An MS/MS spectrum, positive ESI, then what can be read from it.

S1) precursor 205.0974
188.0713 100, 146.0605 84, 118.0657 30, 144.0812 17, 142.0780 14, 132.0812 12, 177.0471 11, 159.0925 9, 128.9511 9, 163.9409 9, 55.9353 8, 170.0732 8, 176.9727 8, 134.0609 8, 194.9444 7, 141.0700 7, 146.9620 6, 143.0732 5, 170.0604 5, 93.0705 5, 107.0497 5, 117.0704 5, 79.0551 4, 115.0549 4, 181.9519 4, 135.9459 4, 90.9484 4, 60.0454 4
Tentative: Tryptophan (C11H12N2O2, [M+H]+), NC(Cc1c[nH]c2ccccc12)C(=O)O, or a close isomer. Could also be O=C(O)CNCc1c[nH]c2ccccc12. Class: Organoheterocyclic compounds > Indoles and derivatives. Elutes at 104 s.
Peak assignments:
- 115.0549 C9H7+ (loss of C2H6N2O2)
- 117.0704 C9H9+ (loss of C2H4N2O2)
- 118.0657 C8H8N+ (loss of C3H5NO2)
- 132.0812 C9H10N+ (loss of C2H3NO2)
- 144.0812 C10H10N+ (loss of CH3NO2)
- 146.0605 C9H8NO+ (loss of C2H5NO)
- 159.0925 C10H11N2+ (loss of CH2O2)
- 170.0604 C11H8NO+ (loss of H2O + NH3)
- 188.0713 C11H10NO2+ (loss of NH3)

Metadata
Sample origin: Mus musculus
Mass spectrometer: Q Exactive Plus
Latitude and longitude as deposited: 35.19 N, 97.44 W
Health: healthy
Treatment: uninfected control
Material: lung tissue
Extract: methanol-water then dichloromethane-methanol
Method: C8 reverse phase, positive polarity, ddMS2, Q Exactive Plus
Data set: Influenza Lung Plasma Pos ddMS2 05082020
